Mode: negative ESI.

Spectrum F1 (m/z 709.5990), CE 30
240.1749 (3), 537.5266 (9, C35H69O3-), 649.5795 (21, C41H77O5- loss of C2H4O2), 650.5823 (4), 667.5889 (100, C41H79O6- loss of C2H2O), 668.5873 (15), 709.5991 (91, C43H81O7- (precursor))
ID: The ion is C43H81O7-. Eluted at 999 s.

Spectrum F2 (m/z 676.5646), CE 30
72.8848 (2), 241.2171 (2), 253.2178 (3), 309.3180 (2), 355.3220 (10, C22H43O3-), 398.3630 (6, C24H48NO3-), 410.3669 (4), 622.5767 (3), 640.5892 (100, C39H78NO5- loss of HCl), 640.6940 (2), 641.5917 (17), 676.5667 (2, C39H79ClNO5- (precursor))
ID: Lipid Cer 39:0;O4 (C39H79NO5, [M+Cl]-); chains and positions are not fixed. Eluted at 1000 s.

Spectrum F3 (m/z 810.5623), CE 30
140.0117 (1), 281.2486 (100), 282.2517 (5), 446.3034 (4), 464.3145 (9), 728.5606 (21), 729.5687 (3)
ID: No confident match or formula. Eluted at 992 s.

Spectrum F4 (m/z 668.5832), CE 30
223.2081 (1), 240.2326 (1), 254.2497 (3), 284.2583 (2), 295.2997 (3), 309.3178 (1), 323.2956 (1), 340.3196 (1), 341.3056 (2), 355.3205 (1), 366.3380 (5, C23H44NO2-), 380.3538 (2), 382.3340 (2), 560.5415 (5, C37H70NO2-), 576.5389 (2), 590.5526 (3), 608.5627 (100, C38H74NO4- loss of C2H4O2), 609.5662 (13)
ID: The ion is C40H78NO6-. Eluted at 998 s.

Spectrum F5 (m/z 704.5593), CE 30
94.9810 (16), 196.2392 (4), 241.2174 (100, C15H29O2-), 255.2328 (73, C16H31O2-), 256.2379 (10), 257.2396 (4), 269.2484 (86, C17H33O2-), 270.2526 (6), 452.3170 (7), 466.3295 (8, C23H49NO6P-), 480.3462 (8, C24H51NO6P-), 513.5522 (4), 580.5245 (4), 704.5582 (37, C39H79NO7P- (precursor))
ID: The ion is C39H79NO7P-. Likely class: Glycerophospholipids. Eluted at 993 s.

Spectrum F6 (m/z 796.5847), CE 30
140.0116 (3), 143.0714 (9, C7H11O3-), 187.0619 (3), 196.0396 (3), 281.2505 (2), 305.2029 (2), 305.2133 (2), 305.2488 (100, C20H33O2-), 306.2531 (5), 311.2960 (36, C20H39O2-), 312.2978 (1), 475.2869 (1), 508.3419 (4, C25H51NO7P-), 796.5858 (7, C45H83NO8P- (precursor))
ID: PE 20:0_20:3, C45H84NO8P, [M-H]-; phosphatidylethanolamine by its class-specific fragments. Eluted at 995 s.

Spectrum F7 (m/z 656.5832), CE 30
179.9152 (6), 258.2432 (10, C15H32NO2-), 293.0120 (8), 596.5637 (100, C37H74NO4- loss of C2H4O2), 597.5635 (10), 610.5788 (8, C38H76NO4- loss of CH2O2)
ID: The ion is C39H78NO6-. Eluted at 991 s.

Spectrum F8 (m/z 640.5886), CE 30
241.2174 (7, C15H29O2-), 253.2175 (7, C16H29O2-), 270.2440 (4, C16H32NO2-), 302.2702 (2, C17H36NO3-), 309.3163 (10, C21H41O-), 337.3114 (2, C22H41O2-), 354.3376 (7, C22H44NO2-), 355.3215 (29, C22H43O3-), 356.3250 (2), 380.3529 (3, C24H46NO2-), 396.3484 (2, C24H46NO3-), 398.3639 (21, C24H48NO3-), 399.3677 (2), 410.3640 (15, C25H48NO3-), 411.3670 (2), 604.5684 (2, C39H74NO3- loss of 2 H2O), 622.5785 (3, C39H76NO4- loss of H2O), 640.5887 (100, C39H78NO5- (precursor))
ID: The ion is C39H78NO5-. Likely class: Sphingolipids. Eluted at 999 s.

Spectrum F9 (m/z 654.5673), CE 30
69.9643 (3), 241.0179 (4), 366.3357 (6), 560.5414 (6, C37H70NO2- loss of C2H6O4), 608.5620 (100, C38H74NO4- loss of CH2O2), 609.5652 (12)
ID: The ion is C39H76NO6-. Eluted at 995 s.

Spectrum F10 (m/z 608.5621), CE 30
223.2068 (3, C15H27O-), 236.2387 (2, C16H30N-), 249.2223 (2, C17H29O-), 254.2487 (7, C16H32NO-), 284.2597 (3, C17H34NO2-), 295.3006 (10, C20H39O-), 309.3164 (2, C21H41O-), 323.2955 (4, C21H39O2-), 340.3222 (3, C21H42NO2-), 341.3058 (6, C21H41O3-), 366.3376 (13, C23H44NO2-), 380.3536 (2, C24H46NO2-), 382.3325 (6, C23H44NO3-), 384.3481 (2, C23H46NO3-), 560.5415 (10, C37H70NO2- loss of CH4O2), 576.5363 (3, C37H70NO3- loss of CH4O), 590.5524 (5, C38H72NO3- loss of H2O), 608.5624 (100, C38H74NO4- (precursor))
ID: The ion is C38H74NO4-. Eluted at 995 s.

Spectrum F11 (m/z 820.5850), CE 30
140.0117 (8, C2H7NO4P-), 168.0435 (3), 196.0377 (6, C5H11NO5P-), 203.1817 (3), 257.2273 (23, C19H29-), 258.2282 (1), 301.1719 (3), 301.1805 (2), 301.2173 (100, C20H29O2-), 302.2206 (7), 339.2738 (2), 339.2854 (1), 339.3268 (75, C22H43O2-), 340.3295 (4), 392.2950 (1), 518.3607 (2), 536.3737 (11, C27H55NO7P-), 820.5781 (13, C47H83NO8P- (precursor))
ID: Lipid: PE 20:5_22:0 (C47H84NO8P, [M-H]-). Double-bond positions are not determined. Eluted at 990 s.

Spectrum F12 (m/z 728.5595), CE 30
140.0119 (2), 281.2488 (100, C18H33O2-), 282.2520 (6), 446.3044 (4, C23H45NO5P-), 464.3148 (8, C23H47NO6P-), 728.5604 (10, C41H79NO7P- (precursor))
ID: Ion C41H79NO7P-, likely [M-H]- of C41H80NO7P; structure open. Likely class: Glycerophospholipids. Eluted at 998 s.

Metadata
Source: Caenorhabditis elegans
Instrument: Thermo Orbitrap ID-X Tribrid
Study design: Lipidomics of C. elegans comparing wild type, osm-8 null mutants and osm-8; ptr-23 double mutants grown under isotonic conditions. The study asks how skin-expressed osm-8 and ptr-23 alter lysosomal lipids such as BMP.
Time: day 1 adult
Genotype: wild type
Method: negative mode lipidomics, C18
Material: whole worms (day 1 adults)
Medium: NGM plates with OP50, 51 mM NaCl
Project: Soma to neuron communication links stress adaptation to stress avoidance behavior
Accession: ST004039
